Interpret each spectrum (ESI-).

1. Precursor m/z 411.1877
411.1873 ... 1000 "C17H31O11- precursor"
279.1450 ... 870 "C12H23O7-"
71.0139 ... 613 "C3H3O2-"
101.0245 ... 611 "C4H5O3-"
59.0139 ... 404 "C2H3O2-"
85.0296 ... 300 "C4H5O2-"
73.0295 ... 299 "C3H5O2-"
113.0246 ... 250 "C5H5O3-"
161.0457 ... 250 "C6H9O5-"
89.0245 ... 174 "C3H5O3-"
83.0139 ... 146 "C4H3O2-"
99.0089 ... 122 "C4H3O3-"
375.0697 ... 102
191.0562 ... 92 "C7H11O6-"
55.0188 ... 58 "C3H3O-"
159.0300 ... 54 "C6H7O5-"
280.1490 ... 52
125.0246 ... 51 "C6H5O3-"
Annotation?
Likely formula C17H32O11 ([M-H]-, ion C17H31O11-). CE 27.5.

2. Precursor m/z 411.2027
59.0138 ... 1000 "C2H3O2-"
73.0295 ... 140 "C3H5O2-"
71.0138 ... 122 "C3H3O2-"
101.0245 ... 119 "C4H5O3-"
113.0246 ... 77 "C5H5O3-"
89.0245 ... 57 "C3H5O3-"
83.0141 ... 36
137.0972 ... 35
Which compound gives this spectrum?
Likely formula C21H32O8 ([M-H]-, ion C21H31O8-). CE 27.5.
Possible structures for C21H32O8 [M-H]- (probability): CC(=O)OCC1OC(OC(C)C=CC2C(C)=CC(=O)CC2(C)C)C(O)C(O)C1O 0.29; CC(=O)OC1C(OC(C)C=CC2C(C)=CC(=O)CC2(C)C)OC(CO)C(O)C1O (in silico) 0.03; not listed 0.68

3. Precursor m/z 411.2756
411.2748 ... 1000 "C23H39O6- precursor"
127.0767 ... 782 "C7H11O2-"
283.1916 ... 366 "C16H27O4-"
221.1912 ... 342 "C15H25O-"
265.1811 ... 200 "C16H25O3-"
59.0139 ... 54 "C2H3O2-"
349.2751 ... 48 "C22H37O3-"
393.2623 ... 45
284.1942 ... 40
57.0345 ... 37 "C3H5O-"
75.0086 ... 33 "C2H3O3-"
367.2845 ... 32
128.0798 ... 29
301.2018 ... 26
What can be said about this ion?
Ion formula C23H39O6-; adduct and structure open. CE 27.5.

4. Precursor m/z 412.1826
61.9884 ... 1000
71.0138 ... 53 "C3H3O2-"
59.0139 ... 51 "C2H3O2-"
101.0248 ... 33
191.0568 ... 31
Identity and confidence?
Precursor ion composition C16H30NO11-; no structure assigned. CE 27.5.

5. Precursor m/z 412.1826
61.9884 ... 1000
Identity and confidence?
Precursor ion composition C16H30NO11-; no structure assigned. CE 27.5.

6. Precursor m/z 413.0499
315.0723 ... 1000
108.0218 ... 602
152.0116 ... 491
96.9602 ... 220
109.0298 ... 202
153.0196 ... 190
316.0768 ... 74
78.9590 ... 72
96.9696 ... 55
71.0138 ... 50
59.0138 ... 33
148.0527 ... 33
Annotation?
No annotation. CE 27.5.

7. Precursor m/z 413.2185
59.0139 ... 1000 "C2H3O2-"
122.0376 ... 118 "C7H6O2-•"
Identity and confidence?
Ion formula C21H33O8-; adduct and structure open. CE 27.5.

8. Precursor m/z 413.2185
59.0139 ... 1000 "C2H3O2-"
What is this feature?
Ion formula C21H33O8-; adduct and structure open. CE 27.5.

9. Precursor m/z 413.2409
413.2410 ... 1000 "C19H33N4O6- precursor"
130.0876 ... 443 "C6H12NO2-"
129.0672 ... 261 "C5H9N2O2-"
87.0565 ... 204 "C3H7N2O-"
199.1819 ... 156 "C11H23N2O-"
256.2034 ... 114 "C13H26N3O2-"
327.2405 ... 62 "C16H31N4O3-"
144.0779 ... 56 "C5H10N3O2-"
243.1719 ... 45 "C12H23N2O3-"
58.0299 ... 37 "C2H4NO-"
168.0907 ... 32
110.0253 ... 30 "C5H4NO2-"
225.1612 ... 29 "C12H21N2O2-"
59.0138 ... 23 "C2H3O2-"
143.1192 ... 22 "C7H15N2O-"
186.0885 ... 22 "C7H12N3O3-"
214.1562 ... 22 "C10H20N3O2-"
127.0514 ... 20 "C5H7N2O2-"
What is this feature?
Likely formula C19H34N4O6 ([M-H]-, ion C19H33N4O6-). CE 27.5.

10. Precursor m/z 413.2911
59.0139 ... 1000 "C2H3O2-"
Annotation?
Likely formula C23H42O6 ([M-H]-, ion C23H41O6-). CE 27.5.

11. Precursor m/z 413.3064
413.3062 ... 1000 "C27H41O3- precursor"
73.0294 ... 19 "C3H5O2-"
59.0138 ... 18 "C2H3O2-"
172.0193 ... 5
What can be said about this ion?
Ion formula C27H41O3-; adduct and structure open. CE 27.5.

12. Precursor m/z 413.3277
413.3268 ... 1000 "C24H45O5- precursor"
369.3378 ... 379 "C23H45O3-"
309.3167 ... 116 "C21H41O-"
99.0816 ... 103 "C6H11O-"
351.3270 ... 90 "C23H43O2-"
395.3166 ... 72 "C24H43O4-"
85.0295 ... 59 "C4H5O2-"
267.2698 ... 55 "C18H35O-"
370.3419 ... 51
75.0089 ... 44 "C2H3O3-"
59.0137 ... 43 "C2H3O2-"
341.3062 ... 37 "C21H41O3-"
73.0295 ... 30 "C3H5O2-"
99.0087 ... 29 "C4H3O3-"
281.2855 ... 27 "C19H37O-"
369.2942 ... 24
243.1966 ... 22 "C14H27O3-"
57.0346 ... 21 "C3H5O-"
Which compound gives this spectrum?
Likely formula C24H46O5 ([M-H]-, ion C24H45O5-). CE 27.5.

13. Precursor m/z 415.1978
71.0139 ... 1000 "C3H3O2-"
101.0245 ... 866 "C4H5O3-"
59.0139 ... 681 "C2H3O2-"
161.0457 ... 651 "C6H9O5-"
353.1971 ... 465
85.0296 ... 454 "C4H5O2-"
113.0246 ... 449 "C5H5O3-"
73.0295 ... 336 "C3H5O2-"
89.0245 ... 316 "C3H5O3-"
415.1923 ... 294
83.0141 ... 147 "C4H3O2-"
371.2073 ... 131
99.0091 ... 125 "C4H3O3-"
119.0353 ... 121 "C4H7O4-"
159.0301 ... 104 "C6H7O5-"
55.0189 ... 78 "C3H3O-"
385.1869 ... 74
57.0345 ... 68 "C3H5O-"
Identity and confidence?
Level 3: related to the [M-H]- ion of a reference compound, CC1(C)C2CC=C(COC3OC(COC4OCC(O)(CO)C4O)C(O)C(O)C3O)C1C2, with -CH2O (-30.0106 Da). 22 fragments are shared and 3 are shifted. Ion C20H31O9-, neutral C20H32O9. The scaffold is a hypothesis. CE 27.5.

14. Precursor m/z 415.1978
59.0138 ... 1000 "C2H3O2-"
89.0245 ... 746 "C3H5O3-"
71.0139 ... 659 "C3H3O2-"
161.1337 ... 635 "C12H17-"
191.1442 ... 401 "C13H19O-"
101.0245 ... 332 "C4H5O3-"
119.0351 ... 278 "C4H7O4-"
113.0246 ... 235 "C5H5O3-"
235.1340 ... 229 "C14H19O3-"
85.0296 ... 140 "C4H5O2-"
161.0458 ... 114 "C6H9O5-"
179.0564 ... 109 "C6H11O6-"
135.1180 ... 68 "C10H15-"
95.0139 ... 59 "C5H3O2-"
83.0140 ... 55 "C4H3O2-"
143.0348 ... 49 "C6H7O4-"
173.0454 ... 49 "C7H9O5-"
61.9884 ... 48
Which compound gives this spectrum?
Likely formula C20H32O9 ([M-H]-, ion C20H31O9-). CE 27.5.

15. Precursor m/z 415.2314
337.2175 ... 1000 "C23H29O2-"
77.0067 ... 708 "C2H5OS-"
415.2314 ... 118 "C25H35O3S- precursor"
338.2205 ... 114
74.9911 ... 64 "C2H3OS-"
59.0138 ... 39
Annotation?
Ion formula C25H35O3S-; adduct and structure open. CE 27.5.

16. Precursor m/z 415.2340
59.0139 ... 1000 "C2H3O2-"
71.0139 ... 51 "C3H3O2-"
89.0246 ... 49 "C3H5O3-"
101.0246 ... 33
What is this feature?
Ion formula C21H35O8-; adduct and structure open. CE 27.5.

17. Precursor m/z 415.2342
101.0245 ... 1000 "C4H5O3-"
71.0139 ... 724 "C3H3O2-"
415.2360 ... 658 "C21H35O8- precursor"
59.0139 ... 639 "C2H3O2-"
161.0457 ... 465 "C6H9O5-"
85.0296 ... 426 "C4H5O2-"
73.0296 ... 328 "C3H5O2-"
113.0246 ... 310 "C5H5O3-"
83.0139 ... 158 "C4H3O2-"
89.0245 ... 151 "C3H5O3-"
99.0089 ... 119 "C4H3O3-"
353.1969 ... 100 "C19H29O6-"
55.0188 ... 92 "C3H3O-"
159.0300 ... 65 "C6H7O5-"
95.0139 ... 59 "C5H3O2-"
57.0345 ... 53 "C3H5O-"
143.0350 ... 46 "C6H7O4-"
87.0087 ... 43 "C3H3O3-"
Best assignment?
Likely formula C21H36O8 ([M-H]-, ion C21H35O8-). CE 27.5.

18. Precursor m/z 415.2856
415.2848 ... 1000 "C26H39O4- precursor"
371.2958 ... 465 "C25H39O2-"
355.2645 ... 229 "C24H35O2-"
372.2993 ... 65
59.0139 ... 55 "C2H3O2-"
163.1128 ... 33 "C11H15O-"
313.2545 ... 30 "C22H33O-"
339.2321 ... 26
356.2673 ... 23
359.2947 ... 18
61.9884 ... 16
329.2467 ... 15
353.2475 ... 14
Best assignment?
Ion formula C26H39O4-; adduct and structure open. CE 27.5.

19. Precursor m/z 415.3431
415.3431 ... 1000 "C24H47O5- precursor"
75.0088 ... 777 "C2H3O3-"
72.9932 ... 146 "C2HO3-"
73.0295 ... 60 "C3H5O2-"
Identity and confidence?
Likely formula C24H48O5 ([M-H]-, ion C24H47O5-). Likely class: Fatty Acyls. CE 27.5.
Possible structures for C24H48O5 [M-H]- (probability): CCCCCCCCCCCCCCCCCCCC(O)CC(O)C(O)C(=O)O (in silico) 0.09; CCCCCCCCCCCCCCCCCCCCC(O)C(O)C(O)C(=O)O (in silico) 0.04; O=C(O)C(O)C(O)CCCCCCCCCCCCCCCCCCCCCO (in silico) 0.04; not listed 0.83

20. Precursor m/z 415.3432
415.3433 ... 1000 "C24H47O5- precursor"
75.0088 ... 699 "C2H3O3-"
72.9931 ... 149 "C2HO3-"
Identity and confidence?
Likely formula C24H48O5 ([M-H]-, ion C24H47O5-). CE 27.5.
Possible structures for C24H48O5 [M-H]- (probability): CCCCCCCCCCCCCCCCCCCC(O)CC(O)C(O)C(=O)O (in silico) 0.09; CCCCCCCCCCCCCCCCCCCCC(O)C(O)C(O)C(=O)O (in silico) 0.04; O=C(O)C(O)C(O)CCCCCCCCCCCCCCCCCCCCCO (in silico) 0.04; not listed 0.83

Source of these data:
Study organism: Ilex latifolia
Mass spectrometer: Q Exactive
Data set: Reference metabolome of Ilex latifolia, several tissues, redundant spectra removed
